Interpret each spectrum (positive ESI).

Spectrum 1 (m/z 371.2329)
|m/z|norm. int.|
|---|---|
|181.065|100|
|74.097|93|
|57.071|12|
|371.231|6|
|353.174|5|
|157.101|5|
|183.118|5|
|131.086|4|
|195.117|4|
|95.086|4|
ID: Ion formula probably C22H31N2O3+. It comes off at 8.1 min.
Peak assignments: 371.231: precursor; 195.117: C15H15+; 183.118: C14H15+; 181.065: C13H9O+; 157.101: C12H13+; 131.086: C10H11+; 95.086: C7H11+; 74.097: C4H12N+; 57.071: C4H9+

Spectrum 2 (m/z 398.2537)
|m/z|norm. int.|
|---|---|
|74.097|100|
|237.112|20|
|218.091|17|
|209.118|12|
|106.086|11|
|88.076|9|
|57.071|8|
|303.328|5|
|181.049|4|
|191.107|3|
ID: Ion C21H36NO6+, likely [M+H]+ of C21H35NO6; structure open. It comes off at 7.1 min.
Peak assignments: 237.112: C13H17O4+; 209.118: C12H17O3+; 181.049: C9H9O4+; 106.086: C4H12NO2+; 88.076: C4H10NO+; 74.097: C4H12N+; 57.071: C4H9+

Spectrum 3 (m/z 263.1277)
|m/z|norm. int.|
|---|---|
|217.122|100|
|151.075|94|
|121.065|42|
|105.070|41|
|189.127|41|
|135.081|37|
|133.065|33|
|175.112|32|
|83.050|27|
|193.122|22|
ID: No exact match. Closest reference: 7alpha-Hydroxydehydrocostus lactone, C=C1CCC2(O)C(=C)C(=O)OC2C2C(=C)CCC12 ([M+H]+ 247.1329), shifted by +15.9949 (+O). That gives C15H18O4 ([M+H]+). The scaffold is a hypothesis. It comes off at 5.6 min.
Peak assignments: 217.122: C14H17O2+; 193.122: C12H17O2+; 189.127: C13H17O+; 175.112: C12H15O+; 151.075: C9H11O2+; 135.081: C9H11O+; 133.065: C9H9O+; 121.065: C8H9O+; 105.070: C8H9+; 83.050: C5H7O+

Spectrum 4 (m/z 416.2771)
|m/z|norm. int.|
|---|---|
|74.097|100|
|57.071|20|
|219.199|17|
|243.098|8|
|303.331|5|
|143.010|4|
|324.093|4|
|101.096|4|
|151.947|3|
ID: The ion is C18H43NO7P+. Class: Organic phosphoric acids and derivatives. It comes off at 7.4 min.
Peak assignments: 219.199: C15H25N+•; 143.010: C2H8O5P+; 101.096: C6H13O+; 57.071: C4H9+

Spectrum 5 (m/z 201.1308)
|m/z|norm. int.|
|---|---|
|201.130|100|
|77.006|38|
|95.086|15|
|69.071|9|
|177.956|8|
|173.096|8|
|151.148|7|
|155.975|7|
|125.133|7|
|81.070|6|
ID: The ion is C11H21OS+. It comes off at 6.3 min.
Peak assignments: 201.130: precursor; 151.148: C11H19+; 125.133: C9H17+; 95.086: C7H11+; 81.070: C6H9+; 77.006: C2H5OS+; 69.071: C5H9+

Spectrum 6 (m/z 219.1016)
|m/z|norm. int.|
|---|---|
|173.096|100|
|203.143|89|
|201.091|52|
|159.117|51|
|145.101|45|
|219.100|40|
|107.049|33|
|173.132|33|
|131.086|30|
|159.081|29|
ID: The ion is C13H15O3+. It comes off at 5.7 min.
Peak assignments: 219.100: precursor; 201.091: C13H13O2+; 173.096: C12H13O+; 159.081: C11H11O+; 145.101: C11H13+; 131.086: C10H11+; 107.049: C7H7O+

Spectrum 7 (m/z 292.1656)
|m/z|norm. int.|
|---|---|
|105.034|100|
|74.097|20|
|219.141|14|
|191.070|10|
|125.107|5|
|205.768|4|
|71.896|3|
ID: Ion formula probably C15H22N3O3+. It comes off at 7.5 min.
Peak assignments: 191.070: C11H11O3+; 125.107: C7H13N2+; 105.034: C7H5O+; 74.097: C4H12N+

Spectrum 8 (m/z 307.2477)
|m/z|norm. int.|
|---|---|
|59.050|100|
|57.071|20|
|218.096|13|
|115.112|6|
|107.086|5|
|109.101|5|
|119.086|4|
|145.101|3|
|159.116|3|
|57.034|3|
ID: Ion C16H35O5+, likely [M+H]+ of C16H34O5; structure open. Class: Organooxygen compounds. It comes off at 8.1 min.
Structure candidates for C16H34O5 [M+H]+, most likely first: CCCCOCC(C)OCC(C)OCC(C)OCC(C)O 0.30; 3-[3-[3-(3-butoxypropoxy)propoxy]propoxy]propan-1-ol, CCCCOCCCOCCCOCCCOCCCO 0.24; 2-[2-[2-(2-butoxypropoxy)propoxy]propoxy]propan-1-ol, CCCCOC(C)COC(C)COC(C)COC(C)CO 0.05; other 0.41
Peak assignments: 115.112: C7H15O+; 109.101: C8H13+; 107.086: C8H11+; 59.050: C3H7O+; 57.071: C4H9+

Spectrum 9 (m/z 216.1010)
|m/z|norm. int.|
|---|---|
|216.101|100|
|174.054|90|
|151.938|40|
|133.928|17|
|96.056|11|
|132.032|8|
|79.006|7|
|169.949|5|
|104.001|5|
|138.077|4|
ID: The ion is C8H15ClN5+. Class: Triazines. May be an in-source fragment. It comes off at 6.8 min.
Peak assignments: 216.101: precursor; 174.054: C5H9ClN5+; 138.077: C5H8N5+; 132.032: C4H7ClN3+; 96.056: C4H6N3+

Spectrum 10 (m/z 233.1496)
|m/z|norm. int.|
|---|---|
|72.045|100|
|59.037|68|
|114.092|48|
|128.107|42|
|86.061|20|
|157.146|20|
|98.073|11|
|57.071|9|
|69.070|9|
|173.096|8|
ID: Ion C10H21N2O4+, likely [M+H]+ of C10H20N2O4; structure open. It comes off at 7.7 min.
Peak assignments: 128.107: C7H14NO+; 114.092: C6H12NO+; 86.061: C4H8NO+; 72.045: C3H6NO+; 69.070: C5H9+; 57.071: C4H9+

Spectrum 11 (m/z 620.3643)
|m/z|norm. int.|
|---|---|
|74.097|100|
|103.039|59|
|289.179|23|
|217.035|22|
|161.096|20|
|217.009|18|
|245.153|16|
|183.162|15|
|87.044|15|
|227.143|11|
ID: The ion is C30H54NO12+. Class: Benzene and substituted derivatives. It comes off at 7.9 min.
Peak assignments: 227.143: C16H19O+; 217.035: C8H9O7+; 161.096: C11H13O+; 103.039: C4H7O3+; 87.044: C4H7O2+

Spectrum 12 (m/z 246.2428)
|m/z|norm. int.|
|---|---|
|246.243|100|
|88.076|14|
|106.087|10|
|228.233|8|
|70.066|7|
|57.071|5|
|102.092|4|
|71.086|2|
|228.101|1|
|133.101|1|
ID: The ion is C14H32NO2+. It comes off at 5.6 min.
Peak assignments: 246.243: precursor; 228.233: C14H30NO+; 71.086: C5H11+; 57.071: C4H9+

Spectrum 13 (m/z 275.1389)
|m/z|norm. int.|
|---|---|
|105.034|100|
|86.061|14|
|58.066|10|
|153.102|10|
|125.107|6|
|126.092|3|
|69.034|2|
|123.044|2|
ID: Ion formula probably C15H19N2O3+. It comes off at 7.5 min.
Peak assignments: 153.102: C8H13N2O+; 125.107: C7H13N2+; 105.034: C7H5O+; 86.061: C4H8NO+; 58.066: C3H8N+

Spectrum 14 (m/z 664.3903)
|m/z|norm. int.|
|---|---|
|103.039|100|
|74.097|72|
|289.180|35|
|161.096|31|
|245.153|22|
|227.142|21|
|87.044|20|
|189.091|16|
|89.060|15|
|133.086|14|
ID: The ion is C32H58NO13+. It comes off at 7.9 min.
Peak assignments: 289.180: C18H25O3+; 245.153: C16H21O2+; 189.091: C12H13O2+; 161.096: C11H13O+; 133.086: C6H13O3+; 103.039: C4H7O3+; 89.060: C4H9O2+; 87.044: C4H7O2+

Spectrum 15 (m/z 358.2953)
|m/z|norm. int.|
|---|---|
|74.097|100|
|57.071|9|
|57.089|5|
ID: The ion is C20H40NO4+. It comes off at 8.1 min.
Peak assignments: 74.097: C4H12N+; 57.071: C4H9+

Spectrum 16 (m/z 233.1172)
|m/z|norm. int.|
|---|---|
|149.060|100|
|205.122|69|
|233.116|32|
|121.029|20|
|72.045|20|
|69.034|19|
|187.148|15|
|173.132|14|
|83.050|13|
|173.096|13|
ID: The ion is C14H17O3+. Class: Organooxygen compounds. It comes off at 7.4 min.
Peak assignments: 233.116: precursor; 205.122: C13H17O2+; 173.096: C12H13O+; 149.060: C9H9O2+; 121.029: C7H5O2+; 83.050: C5H7O+; 69.034: C4H5O+

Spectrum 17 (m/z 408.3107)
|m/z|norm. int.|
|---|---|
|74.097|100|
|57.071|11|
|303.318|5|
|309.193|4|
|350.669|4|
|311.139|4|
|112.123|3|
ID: The ion is C24H42NO4+. It comes off at 8.9 min.
Peak assignments: 74.097: C4H12N+; 57.071: C4H9+

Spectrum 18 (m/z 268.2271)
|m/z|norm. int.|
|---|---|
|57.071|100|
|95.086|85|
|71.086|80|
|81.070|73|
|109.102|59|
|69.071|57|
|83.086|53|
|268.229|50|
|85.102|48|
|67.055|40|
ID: The ion is C16H30NO2+. It comes off at 8.9 min.
Structure candidates for C16H31NO3 [M+H-H2O]+, most likely first: Gly-C14:0, CCCCCCCCCCCCCC(=O)NCC(=O)O 0.20; other 0.80
Peak assignments: 268.229: precursor; 109.102: C8H13+; 95.086: C7H11+; 85.102: C6H13+; 83.086: C6H11+; 81.070: C6H9+; 71.086: C5H11+; 69.071: C5H9+; 67.055: C5H7+; 57.071: C4H9+

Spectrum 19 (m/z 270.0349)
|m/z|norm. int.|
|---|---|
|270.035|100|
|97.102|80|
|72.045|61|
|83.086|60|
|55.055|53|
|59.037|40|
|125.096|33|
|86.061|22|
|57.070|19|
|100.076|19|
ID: Level 4: C12H12ClNO2S | [M+H]+. It comes off at 7.0 min.
Peak assignments: 270.035: precursor; 100.076: C5H10NO+; 86.061: C4H8NO+; 83.086: C6H11+; 72.045: C3H6NO+; 57.070: C4H9+; 55.055: C4H7+

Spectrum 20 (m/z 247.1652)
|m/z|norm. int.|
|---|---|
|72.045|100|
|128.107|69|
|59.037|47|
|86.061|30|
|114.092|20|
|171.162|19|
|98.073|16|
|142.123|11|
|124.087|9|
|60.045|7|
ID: Ion C11H23N2O4+, likely [M+H]+ of C11H22N2O4; structure open. It comes off at 8.5 min.
Structure candidates for C11H22N2O4 [M+H]+, most likely first: NC(=O)CCCCCCCCCCO[N+](=O)[O-] (in silico) 0.10; other 0.90
Peak assignments: 142.123: C8H16NO+; 128.107: C7H14NO+; 114.092: C6H12NO+; 86.061: C4H8NO+; 72.045: C3H6NO+; 60.045: C2H6NO+

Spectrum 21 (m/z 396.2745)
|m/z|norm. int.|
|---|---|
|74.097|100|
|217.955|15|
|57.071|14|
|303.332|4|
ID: The ion is C22H38NO5+. It comes off at 7.6 min.
Peak assignments: 74.097: C4H12N+; 57.071: C4H9+

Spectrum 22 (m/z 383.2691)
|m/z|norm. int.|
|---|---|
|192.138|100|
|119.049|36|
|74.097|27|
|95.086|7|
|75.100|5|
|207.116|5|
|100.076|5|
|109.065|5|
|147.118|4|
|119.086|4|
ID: The ion is C24H35N2O2+. It comes off at 7.0 min.
Peak assignments: 207.116: C16H15+; 192.138: C12H18NO+; 147.118: C11H15+; 119.049: C8H7O+; 109.065: C7H9O+; 100.076: C5H10NO+; 95.086: C7H11+; 74.097: C4H12N+

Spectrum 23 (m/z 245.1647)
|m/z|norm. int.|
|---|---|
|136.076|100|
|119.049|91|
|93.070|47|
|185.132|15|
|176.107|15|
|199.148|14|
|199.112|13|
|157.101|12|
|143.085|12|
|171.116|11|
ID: The ion is C15H21N2O+. It comes off at 7.3 min.
Peak assignments: 199.112: C14H15O+; 185.132: C14H17+; 176.107: C11H14NO+; 157.101: C12H13+; 143.085: C11H11+; 136.076: C8H10NO+; 119.049: C8H7O+; 93.070: C7H9+

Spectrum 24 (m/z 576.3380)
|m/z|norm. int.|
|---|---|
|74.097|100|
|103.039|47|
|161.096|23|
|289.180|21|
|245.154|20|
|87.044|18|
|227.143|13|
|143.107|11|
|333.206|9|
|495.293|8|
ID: The ion is C28H50NO11+. It comes off at 7.8 min.
Peak assignments: 289.180: C18H25O3+; 245.154: C16H21O2+; 227.143: C16H19O+; 161.096: C11H13O+; 143.107: C8H15O2+; 103.039: C4H7O3+; 87.044: C4H7O2+

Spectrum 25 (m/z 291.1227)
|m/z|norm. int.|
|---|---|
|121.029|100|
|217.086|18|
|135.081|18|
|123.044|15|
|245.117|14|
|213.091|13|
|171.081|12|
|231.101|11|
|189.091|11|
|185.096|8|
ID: Ion C16H19O5+, likely [M+H]+ of C16H18O5; structure open. It comes off at 6.2 min.
Peak assignments: 245.117: C15H17O3+; 231.101: C14H15O3+; 217.086: C13H13O3+; 213.091: C14H13O2+; 189.091: C12H13O2+; 185.096: C13H13O+; 171.081: C12H11O+; 135.081: C9H11O+; 123.044: C7H7O2+; 121.029: C7H5O2+

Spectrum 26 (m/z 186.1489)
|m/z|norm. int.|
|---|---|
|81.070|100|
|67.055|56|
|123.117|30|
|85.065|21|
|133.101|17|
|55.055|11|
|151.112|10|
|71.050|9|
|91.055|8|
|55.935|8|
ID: The ion is C10H20NO2+. It comes off at 6.0 min.
Peak assignments: 151.112: C10H15O+; 133.101: C10H13+; 123.117: C9H15+; 91.055: C7H7+; 85.065: C5H9O+; 81.070: C6H9+; 71.050: C4H7O+; 67.055: C5H7+; 55.055: C4H7+

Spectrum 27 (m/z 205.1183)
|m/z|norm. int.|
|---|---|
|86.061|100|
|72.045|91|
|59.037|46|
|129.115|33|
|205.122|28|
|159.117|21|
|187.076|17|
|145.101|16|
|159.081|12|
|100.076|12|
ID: Ion C8H17N2O4+, likely [M+H]+ of C8H16N2O4; structure open. It comes off at 5.8 min.
Structure candidates for C8H16N2O4 [M+H]+, most likely first: (8-amino-8-oxooctyl) nitrate, NC(=O)CCCCCCCO[N+](=O)[O-] 0.37; other 0.63
Peak assignments: 100.076: C5H10NO+; 86.061: C4H8NO+; 72.045: C3H6NO+

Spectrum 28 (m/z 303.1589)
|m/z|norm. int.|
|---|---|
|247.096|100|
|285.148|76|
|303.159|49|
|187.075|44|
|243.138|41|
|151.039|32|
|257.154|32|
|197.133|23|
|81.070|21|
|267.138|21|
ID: The ion is C18H23O4+. It comes off at 6.8 min.
Peak assignments: 303.159: precursor; 285.148: C18H21O3+; 267.138: C18H19O2+; 257.154: C17H21O2+; 247.096: C14H15O4+; 243.138: C16H19O2+; 197.133: C15H17+; 187.075: C12H11O2+; 151.039: C8H7O3+; 81.070: C6H9+

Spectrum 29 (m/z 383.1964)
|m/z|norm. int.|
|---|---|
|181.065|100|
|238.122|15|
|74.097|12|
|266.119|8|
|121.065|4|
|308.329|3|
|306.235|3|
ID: Ion C22H27N2O4+, likely [M+H]+ of C22H26N2O4; structure open. It comes off at 7.9 min.
Peak assignments: 181.065: C13H9O+; 121.065: C8H9O+; 74.097: C4H12N+

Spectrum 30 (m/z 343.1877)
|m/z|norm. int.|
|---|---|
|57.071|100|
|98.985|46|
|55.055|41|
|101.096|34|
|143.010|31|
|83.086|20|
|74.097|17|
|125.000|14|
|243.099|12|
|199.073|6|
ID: Ion C14H32O7P+, likely [M+H]+ of C14H31O7P; structure open. Class: Organic phosphoric acids and derivatives. It comes off at 7.4 min.
Structure candidates for C14H31O7P [M+H]+, most likely first: bis(2-butoxyethyl) 2-hydroxyethyl phosphate, CCCCOCCOP(=O)(OCCO)OCCOCCCC 0.24; CCCCOCCOCCOP(=O)(O)OCCOCCCC (in silico) 0.05; other 0.71
Peak assignments: 199.073: C6H16O5P+; 143.010: C2H8O5P+; 125.000: C2H6O4P+; 101.096: C6H13O+; 98.985: H4O4P+; 83.086: C6H11+; 57.071: C4H9+; 55.055: C4H7+

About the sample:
Source given for the study: environmental samples
Instrument: Q Exactive
Study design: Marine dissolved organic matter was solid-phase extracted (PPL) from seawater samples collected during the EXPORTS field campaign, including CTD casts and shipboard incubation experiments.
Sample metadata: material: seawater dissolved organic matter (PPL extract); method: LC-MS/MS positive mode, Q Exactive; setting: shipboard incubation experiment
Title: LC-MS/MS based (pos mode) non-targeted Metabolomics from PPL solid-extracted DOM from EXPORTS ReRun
